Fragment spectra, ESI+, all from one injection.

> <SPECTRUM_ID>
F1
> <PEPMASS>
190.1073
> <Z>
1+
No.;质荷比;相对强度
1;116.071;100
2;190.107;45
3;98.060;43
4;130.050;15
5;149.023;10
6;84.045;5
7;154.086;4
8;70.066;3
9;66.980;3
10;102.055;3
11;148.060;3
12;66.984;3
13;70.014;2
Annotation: The ion is C8H16NO4+. Likely class: Carboxylic acids and derivatives. RT 12.0 min. Energy setting: 35.
Peaks:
m/z 84.045 C4H6NO+
m/z 98.060 C5H8NO+ (C3H8O3 lost)
m/z 116.071 C5H10NO2+ (C3H6O2 lost)
m/z 130.050 C5H8NO3+ (C3H8O lost)
m/z 190.107 C8H16NO4+ precursor

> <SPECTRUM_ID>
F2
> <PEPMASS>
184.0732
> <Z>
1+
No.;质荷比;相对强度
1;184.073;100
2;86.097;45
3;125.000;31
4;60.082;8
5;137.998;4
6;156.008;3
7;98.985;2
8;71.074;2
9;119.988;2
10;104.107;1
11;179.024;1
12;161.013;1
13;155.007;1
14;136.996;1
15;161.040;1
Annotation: The ion is C5H15NO4P+. Likely class: Organonitrogen compounds. RT 12.8 min. Energy setting: 35.
Peaks:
m/z 60.082 C3H10N+
m/z 86.097 C5H12N+ (H3PO4 lost)
m/z 125.000 C2H6O4P+ (C3H9N lost)
m/z 184.073 C5H15NO4P+ precursor

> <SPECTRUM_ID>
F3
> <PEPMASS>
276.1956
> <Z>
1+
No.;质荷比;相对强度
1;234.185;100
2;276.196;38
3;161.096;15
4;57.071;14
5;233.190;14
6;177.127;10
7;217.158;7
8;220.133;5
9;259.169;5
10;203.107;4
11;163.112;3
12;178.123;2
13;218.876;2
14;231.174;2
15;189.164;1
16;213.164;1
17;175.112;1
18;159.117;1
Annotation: The ion is C17H26NO2+. RT 12.4 min. Energy setting: 35.
Peaks:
m/z 57.071 C4H9+
m/z 161.096 C11H13O+
m/z 177.127 C12H17O+ (C5H9NO lost)
m/z 203.107 C13H15O2+ (C4H11N lost)
m/z 217.158 C15H21O+ (C2H5NO lost)
m/z 220.133 C13H18NO2+ (C4H8 lost)
m/z 233.190 C16H25O+ (HNCO lost)
m/z 234.185 C15H24NO+ (C2H2O lost)
m/z 276.196 C17H26NO2+ precursor
Ranked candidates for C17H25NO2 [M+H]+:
CC(C)(C)c1cc(C2CC(=O)N2)cc(C(C)(C)C)c1O (in silico): 0.10
3-(3,5-ditert-butyl-2-hydroxyphenyl)prop-2-enamide, CC(C)(C)c1cc(C=CC(N)=O)c(O)c(C(C)(C)C)c1: 0.03
something else: 0.87

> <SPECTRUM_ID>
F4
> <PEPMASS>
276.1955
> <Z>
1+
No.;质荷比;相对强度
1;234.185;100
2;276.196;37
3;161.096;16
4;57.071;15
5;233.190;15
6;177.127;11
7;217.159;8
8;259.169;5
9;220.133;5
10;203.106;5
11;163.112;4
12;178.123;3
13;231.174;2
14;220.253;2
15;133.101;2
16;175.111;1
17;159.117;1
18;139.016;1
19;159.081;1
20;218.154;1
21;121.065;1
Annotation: The ion is C17H26NO2+. RT 11.9 min. Energy setting: 35.
Peaks:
m/z 57.071 C4H9+
m/z 161.096 C11H13O+
m/z 177.127 C12H17O+ (C5H9NO lost)
m/z 203.106 C13H15O2+ (C4H11N lost)
m/z 217.159 C15H21O+ (C2H5NO lost)
m/z 220.133 C13H18NO2+ (C4H8 lost)
m/z 233.190 C16H25O+ (HNCO lost)
m/z 234.185 C15H24NO+ (C2H2O lost)
m/z 259.169 C17H23O2+ (NH3 lost)
m/z 276.196 C17H26NO2+ precursor
Ranked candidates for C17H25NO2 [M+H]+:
CC(C)(C)c1cc(C2CC(=O)N2)cc(C(C)(C)C)c1O (in silico): 0.10
3-(3,5-ditert-butyl-2-hydroxyphenyl)prop-2-enamide, CC(C)(C)c1cc(C=CC(N)=O)c(O)c(C(C)(C)C)c1: 0.03
something else: 0.87

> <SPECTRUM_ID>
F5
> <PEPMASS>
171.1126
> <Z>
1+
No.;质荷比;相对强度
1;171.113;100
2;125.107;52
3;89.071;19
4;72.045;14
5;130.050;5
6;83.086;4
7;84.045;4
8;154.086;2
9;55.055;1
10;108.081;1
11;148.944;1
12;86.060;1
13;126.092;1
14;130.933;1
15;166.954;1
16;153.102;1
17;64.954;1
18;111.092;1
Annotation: C8H15N2O2+; most likely C8H14N2O2 as [M+H]+. No structure assigned. Likely class: Carboxylic acids and derivatives. RT 11.9 min. Energy setting: 35.
Peaks:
m/z 72.045 C3H6NO+ (C5H9NO lost)
m/z 83.086 C6H11+ (C2H4N2O2 lost)
m/z 84.045 C4H6NO+ (C4H9NO lost)
m/z 89.071 C3H9N2O+ (C5H6O lost)
m/z 125.107 C7H13N2+ (CH2O2 lost)
m/z 171.113 C8H15N2O2+ precursor

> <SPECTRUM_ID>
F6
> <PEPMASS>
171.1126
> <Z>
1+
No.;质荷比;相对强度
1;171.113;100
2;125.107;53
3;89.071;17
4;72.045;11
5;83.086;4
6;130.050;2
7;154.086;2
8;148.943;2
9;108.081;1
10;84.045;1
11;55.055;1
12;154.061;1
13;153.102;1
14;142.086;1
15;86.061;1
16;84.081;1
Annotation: C8H15N2O2+; most likely C8H14N2O2 as [M+H]+. No structure assigned. Likely class: Carboxylic acids and derivatives. RT 12.1 min. Energy setting: 35.
Peaks:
m/z 72.045 C3H6NO+ (C5H9NO lost)
m/z 83.086 C6H11+ (C2H4N2O2 lost)
m/z 89.071 C3H9N2O+ (C5H6O lost)
m/z 125.107 C7H13N2+ (CH2O2 lost)
m/z 171.113 C8H15N2O2+ precursor

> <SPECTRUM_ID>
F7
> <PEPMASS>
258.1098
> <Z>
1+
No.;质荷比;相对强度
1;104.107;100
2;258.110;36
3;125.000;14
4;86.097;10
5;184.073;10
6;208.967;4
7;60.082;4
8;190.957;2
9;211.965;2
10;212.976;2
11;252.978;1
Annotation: Glycero-3-phosphocholine, C8H21NO6P, [M]+, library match (level 2). SMILES C(O)C(O)COP(=O)(O)OCC[N+](C)(C)C. Class: Lipids and lipid-like molecules / Glycerophospholipids. RT 11.8 min. Energy setting: 35.
Peaks:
m/z 60.082 C3H10N+
m/z 86.097 C5H12N+
m/z 104.107 C5H14NO+
m/z 125.000 C2H6O4P+
m/z 184.073 C5H15NO4P+ (C3H6O2 lost)
m/z 258.110 C8H21NO6P+ precursor

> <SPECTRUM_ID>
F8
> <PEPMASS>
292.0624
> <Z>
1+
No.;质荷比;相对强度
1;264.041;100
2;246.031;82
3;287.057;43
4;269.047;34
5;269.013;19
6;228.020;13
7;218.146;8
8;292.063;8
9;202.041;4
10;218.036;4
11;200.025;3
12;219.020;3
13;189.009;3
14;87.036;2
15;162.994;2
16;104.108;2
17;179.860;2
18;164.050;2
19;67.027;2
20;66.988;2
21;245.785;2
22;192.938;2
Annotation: Unassigned. RT 12.3 min. Energy setting: 35.

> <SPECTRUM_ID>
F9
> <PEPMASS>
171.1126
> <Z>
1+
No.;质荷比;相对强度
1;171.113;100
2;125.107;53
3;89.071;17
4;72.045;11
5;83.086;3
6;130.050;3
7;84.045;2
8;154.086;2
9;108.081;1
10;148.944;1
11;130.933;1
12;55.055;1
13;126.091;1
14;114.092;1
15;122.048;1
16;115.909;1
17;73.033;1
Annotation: C8H15N2O2+; most likely C8H14N2O2 as [M+H]+. No structure assigned. Likely class: Carboxylic acids and derivatives. RT 12.3 min. Energy setting: 35.
Peaks:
m/z 72.045 C3H6NO+ (C5H9NO lost)
m/z 83.086 C6H11+ (C2H4N2O2 lost)
m/z 84.045 C4H6NO+ (C4H9NO lost)
m/z 89.071 C3H9N2O+ (C5H6O lost)
m/z 125.107 C7H13N2+ (CH2O2 lost)
m/z 171.113 C8H15N2O2+ precursor

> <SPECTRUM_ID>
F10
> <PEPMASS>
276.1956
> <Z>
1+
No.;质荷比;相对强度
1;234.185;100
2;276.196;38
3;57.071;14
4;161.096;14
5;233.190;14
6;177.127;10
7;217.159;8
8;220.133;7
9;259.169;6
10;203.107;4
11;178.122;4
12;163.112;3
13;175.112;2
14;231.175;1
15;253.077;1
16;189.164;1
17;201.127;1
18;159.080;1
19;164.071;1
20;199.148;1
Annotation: The ion is C17H26NO2+. RT 12.1 min. Energy setting: 35.
Peaks:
m/z 57.071 C4H9+
m/z 161.096 C11H13O+
m/z 177.127 C12H17O+ (C5H9NO lost)
m/z 203.107 C13H15O2+ (C4H11N lost)
m/z 217.159 C15H21O+ (C2H5NO lost)
m/z 220.133 C13H18NO2+ (C4H8 lost)
m/z 233.190 C16H25O+ (HNCO lost)
m/z 234.185 C15H24NO+ (C2H2O lost)
m/z 259.169 C17H23O2+ (NH3 lost)
m/z 276.196 C17H26NO2+ precursor

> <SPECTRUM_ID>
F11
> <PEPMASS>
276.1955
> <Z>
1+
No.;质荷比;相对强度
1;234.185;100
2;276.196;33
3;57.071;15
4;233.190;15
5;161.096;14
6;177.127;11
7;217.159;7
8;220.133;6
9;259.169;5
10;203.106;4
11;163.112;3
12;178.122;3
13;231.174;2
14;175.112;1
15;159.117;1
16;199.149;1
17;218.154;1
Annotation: The ion is C17H26NO2+. RT 12.2 min. Energy setting: 35.
Peaks:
m/z 57.071 C4H9+
m/z 161.096 C11H13O+
m/z 177.127 C12H17O+ (C5H9NO lost)
m/z 203.106 C13H15O2+ (C4H11N lost)
m/z 217.159 C15H21O+ (C2H5NO lost)
m/z 220.133 C13H18NO2+ (C4H8 lost)
m/z 233.190 C16H25O+ (HNCO lost)
m/z 234.185 C15H24NO+ (C2H2O lost)
m/z 259.169 C17H23O2+ (NH3 lost)
m/z 276.196 C17H26NO2+ precursor
Ranked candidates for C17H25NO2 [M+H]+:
CC(C)(C)c1cc(C2CC(=O)N2)cc(C(C)(C)C)c1O (in silico): 0.10
3-(3,5-ditert-butyl-2-hydroxyphenyl)prop-2-enamide, CC(C)(C)c1cc(C=CC(N)=O)c(O)c(C(C)(C)C)c1: 0.03
something else: 0.87

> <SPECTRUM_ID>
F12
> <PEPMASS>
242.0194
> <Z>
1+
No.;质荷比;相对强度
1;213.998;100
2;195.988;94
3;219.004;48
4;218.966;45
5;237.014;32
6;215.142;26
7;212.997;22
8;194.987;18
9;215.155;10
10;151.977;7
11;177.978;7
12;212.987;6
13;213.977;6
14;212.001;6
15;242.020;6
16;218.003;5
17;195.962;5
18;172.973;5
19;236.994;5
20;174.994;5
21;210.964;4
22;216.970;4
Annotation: No confident match or formula. RT 12.1 min. Energy setting: 35.

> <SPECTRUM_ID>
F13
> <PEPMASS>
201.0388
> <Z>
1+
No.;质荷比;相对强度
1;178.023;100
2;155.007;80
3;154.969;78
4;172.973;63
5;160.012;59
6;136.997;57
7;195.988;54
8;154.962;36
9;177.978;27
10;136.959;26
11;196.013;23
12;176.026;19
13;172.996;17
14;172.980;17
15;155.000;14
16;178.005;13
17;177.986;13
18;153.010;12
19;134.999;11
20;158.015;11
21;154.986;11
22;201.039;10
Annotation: Not annotated. RT 11.9 min. Energy setting: 35.

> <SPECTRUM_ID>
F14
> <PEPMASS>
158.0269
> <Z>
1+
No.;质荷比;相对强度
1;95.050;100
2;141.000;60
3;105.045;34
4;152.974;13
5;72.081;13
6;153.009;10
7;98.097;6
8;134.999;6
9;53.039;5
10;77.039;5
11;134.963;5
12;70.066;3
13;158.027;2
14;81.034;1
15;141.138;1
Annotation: The ion is C6H8NO2S+. Likely class: Benzene and substituted derivatives. RT 12.3 min. Energy setting: 35.
Peaks:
m/z 53.039 C4H5+
m/z 77.039 C6H5+ (H3NO2S lost)
m/z 95.050 C6H7O+ (HNOS lost)
m/z 141.000 C6H5O2S+ (NH3 lost)
m/z 158.027 C6H8NO2S+ precursor

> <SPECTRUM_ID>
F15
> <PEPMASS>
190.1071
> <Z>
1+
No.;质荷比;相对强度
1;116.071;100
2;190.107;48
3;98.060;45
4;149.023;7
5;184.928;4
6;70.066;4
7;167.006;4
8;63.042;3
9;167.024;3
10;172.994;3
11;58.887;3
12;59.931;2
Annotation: The ion is C8H16NO4+. Likely class: Carboxylic acids and derivatives. RT 12.7 min. Energy setting: 35.
Peaks:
m/z 70.066 C4H8N+
m/z 98.060 C5H8NO+ (C3H8O3 lost)
m/z 116.071 C5H10NO2+ (C3H6O2 lost)
m/z 190.107 C8H16NO4+ precursor

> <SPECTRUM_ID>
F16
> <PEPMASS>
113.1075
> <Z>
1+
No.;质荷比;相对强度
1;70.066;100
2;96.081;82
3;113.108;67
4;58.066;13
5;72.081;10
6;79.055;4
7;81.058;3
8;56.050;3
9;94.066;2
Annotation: C6H13N2+; most likely C6H12N2 as [M+H]+. No structure assigned. RT 12.4 min. Energy setting: 35.
Peaks:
m/z 58.066 C3H8N+ (C3H5N lost)
m/z 70.066 C4H8N+ (C2H5N lost)
m/z 72.081 C4H10N+ (C2H3N lost)
m/z 96.081 C6H10N+ (NH3 lost)
m/z 113.108 C6H13N2+ precursor

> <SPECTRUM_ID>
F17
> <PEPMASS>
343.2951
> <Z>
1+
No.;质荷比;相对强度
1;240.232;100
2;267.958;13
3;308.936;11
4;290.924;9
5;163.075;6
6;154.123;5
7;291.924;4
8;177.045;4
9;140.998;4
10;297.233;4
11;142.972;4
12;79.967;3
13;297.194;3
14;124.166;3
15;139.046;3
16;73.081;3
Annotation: The ion is C19H39N2O3+. Likely class: Carboxylic acids and derivatives. RT 12.8 min. Energy setting: 35.
Peaks:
m/z 154.123 C9H16NO+
m/z 163.075 C10H11O2+
m/z 240.232 C15H30NO+

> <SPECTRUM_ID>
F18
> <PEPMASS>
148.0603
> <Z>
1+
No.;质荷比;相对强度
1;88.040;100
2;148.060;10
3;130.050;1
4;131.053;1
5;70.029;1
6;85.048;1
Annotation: The ion is C5H10NO4+. RT 12.1 min. Energy setting: 35.
Peaks:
m/z 88.040 C3H6NO2+ (C2H4O2 lost)
m/z 148.060 C5H10NO4+ precursor

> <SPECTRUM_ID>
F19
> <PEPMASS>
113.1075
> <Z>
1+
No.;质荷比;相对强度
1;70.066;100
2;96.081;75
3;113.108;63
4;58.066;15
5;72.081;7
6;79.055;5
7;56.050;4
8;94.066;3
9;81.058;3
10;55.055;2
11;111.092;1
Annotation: C6H13N2+; most likely C6H12N2 as [M+H]+. No structure assigned. RT 12.7 min. Energy setting: 35.
Peaks:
m/z 58.066 C3H8N+ (C3H5N lost)
m/z 70.066 C4H8N+ (C2H5N lost)
m/z 72.081 C4H10N+ (C2H3N lost)
m/z 96.081 C6H10N+ (NH3 lost)
m/z 113.108 C6H13N2+ precursor

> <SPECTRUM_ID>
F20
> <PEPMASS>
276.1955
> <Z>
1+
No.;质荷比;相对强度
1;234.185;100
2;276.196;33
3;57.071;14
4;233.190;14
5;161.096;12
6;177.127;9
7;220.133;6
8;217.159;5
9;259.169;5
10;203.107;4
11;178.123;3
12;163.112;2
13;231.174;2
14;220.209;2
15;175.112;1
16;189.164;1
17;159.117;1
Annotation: The ion is C17H26NO2+. RT 12.6 min. Energy setting: 35.
Peaks:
m/z 57.071 C4H9+
m/z 161.096 C11H13O+
m/z 177.127 C12H17O+ (C5H9NO lost)
m/z 203.107 C13H15O2+ (C4H11N lost)
m/z 217.159 C15H21O+ (C2H5NO lost)
m/z 220.133 C13H18NO2+ (C4H8 lost)
m/z 233.190 C16H25O+ (HNCO lost)
m/z 234.185 C15H24NO+ (C2H2O lost)
m/z 259.169 C17H23O2+ (NH3 lost)
m/z 276.196 C17H26NO2+ precursor
Ranked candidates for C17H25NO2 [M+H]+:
CC(C)(C)c1cc(C2CC(=O)N2)cc(C(C)(C)C)c1O (in silico): 0.10
3-(3,5-ditert-butyl-2-hydroxyphenyl)prop-2-enamide, CC(C)(C)c1cc(C=CC(N)=O)c(O)c(C(C)(C)C)c1: 0.03
something else: 0.87

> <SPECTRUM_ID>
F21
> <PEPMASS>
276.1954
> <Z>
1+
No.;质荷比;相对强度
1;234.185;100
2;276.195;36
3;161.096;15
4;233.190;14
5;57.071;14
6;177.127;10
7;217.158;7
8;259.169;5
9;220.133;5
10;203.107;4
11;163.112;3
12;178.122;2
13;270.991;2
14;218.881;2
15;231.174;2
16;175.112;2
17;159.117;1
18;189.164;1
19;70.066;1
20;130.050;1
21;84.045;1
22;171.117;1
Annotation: The ion is C17H26NO2+. RT 12.8 min. Energy setting: 35.
Peaks:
m/z 57.071 C4H9+
m/z 161.096 C11H13O+
m/z 177.127 C12H17O+ (C5H9NO lost)
m/z 217.158 C15H21O+ (C2H5NO lost)
m/z 220.133 C13H18NO2+ (C4H8 lost)
m/z 233.190 C16H25O+ (HNCO lost)
m/z 234.185 C15H24NO+ (C2H2O lost)
m/z 276.195 C17H26NO2+ precursor
Ranked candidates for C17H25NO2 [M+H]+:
CC(C)(C)c1cc(C2CC(=O)N2)cc(C(C)(C)C)c1O (in silico): 0.10
3-(3,5-ditert-butyl-2-hydroxyphenyl)prop-2-enamide, CC(C)(C)c1cc(C=CC(N)=O)c(O)c(C(C)(C)C)c1: 0.03
something else: 0.87

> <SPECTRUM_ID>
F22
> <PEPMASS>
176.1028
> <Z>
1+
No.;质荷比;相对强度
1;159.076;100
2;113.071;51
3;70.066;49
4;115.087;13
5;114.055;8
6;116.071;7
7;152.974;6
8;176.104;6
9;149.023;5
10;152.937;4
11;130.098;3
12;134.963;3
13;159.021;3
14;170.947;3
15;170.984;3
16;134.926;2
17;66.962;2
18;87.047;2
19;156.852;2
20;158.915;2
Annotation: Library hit: Citrulline; C6H13N3O3; [M+H]+; NC(CCCNC(N)=O)C(=O)O. Class: Organic acids and derivatives / Carboxylic acids and derivatives. RT 12.7 min. Energy setting: 35.
Peaks:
m/z 70.066 C4H8N+
m/z 113.071 C5H9N2O+ (CH5NO2 lost)
m/z 114.055 C5H8NO2+ (CH6N2O lost)
m/z 115.087 C5H11N2O+ (CH3NO2 lost)
m/z 116.071 C5H10NO2+ (CH4N2O lost)
m/z 130.098 C5H12N3O+ (CH2O2 lost)
m/z 159.076 C6H11N2O3+ (NH3 lost)
m/z 176.104 C6H14N3O3+ precursor

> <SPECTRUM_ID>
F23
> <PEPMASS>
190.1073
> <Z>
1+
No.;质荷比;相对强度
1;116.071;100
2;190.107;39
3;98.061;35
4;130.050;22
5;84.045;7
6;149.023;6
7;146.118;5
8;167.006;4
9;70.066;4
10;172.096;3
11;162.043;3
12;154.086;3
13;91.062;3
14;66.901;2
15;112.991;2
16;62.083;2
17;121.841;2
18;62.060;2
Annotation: The ion is C8H16NO4+. Likely class: Carboxylic acids and derivatives. RT 12.3 min. Energy setting: 35.
Peaks:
m/z 84.045 C4H6NO+
m/z 98.061 C5H8NO+ (C3H8O3 lost)
m/z 116.071 C5H10NO2+ (C3H6O2 lost)
m/z 130.050 C5H8NO3+ (C3H8O lost)
m/z 146.118 C7H16NO2+ (CO2 lost)
m/z 190.107 C8H16NO4+ precursor

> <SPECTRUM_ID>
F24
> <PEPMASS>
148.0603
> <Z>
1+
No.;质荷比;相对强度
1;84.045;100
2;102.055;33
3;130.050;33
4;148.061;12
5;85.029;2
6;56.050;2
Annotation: Neutral formula C5H9NO4 ([M+H]+); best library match glutamic acid, SMILES C(=O)(O)CCC(N)C(=O)O. (Organic acids and derivatives / Carboxylic acids and derivatives). RT 12.6 min. Energy setting: 35.
Peaks:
m/z 56.050 C3H6N+ (C2H4O4 lost)
m/z 84.045 C4H6NO+ (CH2O2 + H2O lost)
m/z 85.029 C4H5O2+ (CH5NO2 lost)
m/z 102.055 C4H8NO2+ (CH2O2 lost)
m/z 130.050 C5H8NO3+ (H2O lost)
m/z 148.061 C5H10NO4+ precursor

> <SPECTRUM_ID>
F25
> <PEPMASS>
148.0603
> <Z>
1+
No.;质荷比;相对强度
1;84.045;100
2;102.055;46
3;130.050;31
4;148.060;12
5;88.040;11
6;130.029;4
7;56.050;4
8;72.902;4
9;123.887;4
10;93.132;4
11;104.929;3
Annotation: Best structure, with high confidence: glutamic acid, NC(CCC(=O)O)C(=O)O (C5H9NO4, [M+H]+). Likely class: Carboxylic acids and derivatives. RT 12.8 min. Energy setting: 35.
Peaks:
m/z 56.050 C3H6N+ (C2H4O4 lost)
m/z 84.045 C4H6NO+ (CH2O2 + H2O lost)
m/z 88.040 C3H6NO2+ (C2H4O2 lost)
m/z 102.055 C4H8NO2+ (CH2O2 lost)
m/z 130.050 C5H8NO3+ (H2O lost)
m/z 148.060 C5H10NO4+ precursor
Ranked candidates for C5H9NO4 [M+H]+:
glutamic acid, NC(CCC(=O)O)C(=O)O: 0.92
something else: 0.08

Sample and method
MS platform: Q Exactive
Method: HILIC positive mode DDA
Run type: pooled QC
Sample: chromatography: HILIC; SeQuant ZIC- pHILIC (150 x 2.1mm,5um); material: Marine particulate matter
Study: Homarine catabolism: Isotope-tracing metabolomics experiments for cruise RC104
